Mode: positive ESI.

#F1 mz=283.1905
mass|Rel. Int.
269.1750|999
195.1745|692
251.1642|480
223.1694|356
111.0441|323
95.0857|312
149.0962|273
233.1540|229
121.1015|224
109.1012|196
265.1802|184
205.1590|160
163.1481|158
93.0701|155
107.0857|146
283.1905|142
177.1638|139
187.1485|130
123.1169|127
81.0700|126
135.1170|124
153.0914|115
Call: Composition C16H27O4+; not identified further. Retention time: 1140 s.
Assigned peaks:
81.0700 C6H9+
93.0701 C7H9+
95.0857 C7H11+
107.0857 C8H11+
109.1012 C8H13+
111.0441 C6H7O2+
121.1015 C9H13+
123.1169 C9H15+
135.1170 C10H15+
149.0962 C10H13O+
153.0914 C9H13O2+
163.1481 C12H19+
177.1638 C13H21+
187.1485 C14H19+
195.1745 C13H23O+
205.1590 C14H21O+
223.1694 C14H23O2+
233.1540 C15H21O2+
251.1642 C15H23O3+
265.1802 C16H25O3+
269.1750 C15H25O4+
283.1905 C16H27O4+ precursor

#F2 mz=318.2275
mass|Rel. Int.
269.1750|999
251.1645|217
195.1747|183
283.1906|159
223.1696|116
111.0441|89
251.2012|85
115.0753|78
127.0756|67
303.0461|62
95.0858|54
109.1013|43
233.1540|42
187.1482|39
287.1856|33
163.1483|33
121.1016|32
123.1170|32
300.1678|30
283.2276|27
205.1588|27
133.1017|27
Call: Likely formula C16H28O5 ([M+NH4]+, ion C16H32NO5+). Retention time: 1140 s.
Assigned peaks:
95.0858 C7H11+
109.1013 C8H13+
111.0441 C6H7O2+
115.0753 C6H11O2+
127.0756 C7H11O2+
195.1747 C13H23O+
223.1696 C14H23O2+
233.1540 C15H21O2+
251.1645 C15H23O3+
269.1750 C15H25O4+
283.1906 C16H27O4+

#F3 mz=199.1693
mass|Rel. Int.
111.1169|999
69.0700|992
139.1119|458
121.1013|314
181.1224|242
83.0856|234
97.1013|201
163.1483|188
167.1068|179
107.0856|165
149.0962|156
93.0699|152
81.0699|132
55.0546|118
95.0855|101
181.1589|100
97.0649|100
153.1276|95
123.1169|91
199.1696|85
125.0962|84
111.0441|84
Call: Composition C12H23O2+; not identified further. May be an in-source fragment. Retention time: 1144 s.
Assigned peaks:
55.0546 C4H7+
69.0700 C5H9+
81.0699 C6H9+
83.0856 C6H11+
93.0699 C7H9+
95.0855 C7H11+
97.0649 C6H9O+
97.1013 C7H13+
107.0856 C8H11+
111.1169 C8H15+
121.1013 C9H13+
123.1169 C9H15+
125.0962 C8H13O+
139.1119 C9H15O+
153.1276 C10H17O+
163.1483 C12H19+
181.1589 C12H21O+
199.1696 C12H23O2+ precursor

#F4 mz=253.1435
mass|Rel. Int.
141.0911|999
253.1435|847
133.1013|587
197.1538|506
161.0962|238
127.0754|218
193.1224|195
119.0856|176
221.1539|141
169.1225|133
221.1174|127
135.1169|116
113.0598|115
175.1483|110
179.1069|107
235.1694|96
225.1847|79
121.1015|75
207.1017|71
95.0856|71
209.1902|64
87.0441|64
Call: Composition C14H21O4+; not identified further. May be an in-source fragment. Retention time: 1145 s.
Assigned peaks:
87.0441 C4H7O2+
95.0856 C7H11+
113.0598 C6H9O2+
119.0856 C9H11+
121.1015 C9H13+
127.0754 C7H11O2+
133.1013 C10H13+
135.1169 C10H15+
141.0911 C8H13O2+
161.0962 C11H13O+
169.1225 C10H17O2+
175.1483 C13H19+
179.1069 C11H15O2+
193.1224 C12H17O2+
197.1538 C12H21O2+
207.1017 C12H15O3+
221.1174 C13H17O3+
253.1435 C14H21O4+ precursor

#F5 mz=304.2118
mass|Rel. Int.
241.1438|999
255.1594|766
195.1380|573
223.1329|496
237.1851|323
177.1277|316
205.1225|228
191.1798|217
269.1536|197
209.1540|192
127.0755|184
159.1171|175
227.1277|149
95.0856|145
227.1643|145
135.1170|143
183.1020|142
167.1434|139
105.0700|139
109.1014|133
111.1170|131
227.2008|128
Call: Composition C15H30NO5+; not identified further. Retention time: 1143 s.
Assigned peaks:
95.0856 C7H11+
105.0700 C8H9+
109.1014 C8H13+
111.1170 C8H15+
127.0755 C7H11O2+
135.1170 C10H15+
159.1171 C12H15+
167.1434 C11H19O+
177.1277 C12H17O+
191.1798 C14H23+
195.1380 C12H19O2+
205.1225 C13H17O2+
209.1540 C13H21O2+
223.1329 C13H19O3+
227.1277 C12H19O4+
227.1643 C13H23O3+
227.2008 C14H27O2+
241.1438 C13H21O4+
255.1594 C14H23O4+

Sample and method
Listed for the study as a whole: Synechococcus, environmental samples
Mass spectrometer: Q Exactive HF
Preparation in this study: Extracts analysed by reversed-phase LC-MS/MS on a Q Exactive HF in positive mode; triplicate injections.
Method: positive mode LC-MS/MS, Q Exactive HF
Material: marine dissolved organic matter
Data set: DOM Interlab-LCMS 2021 - Lab24
Tags: InterLab Study, DOM
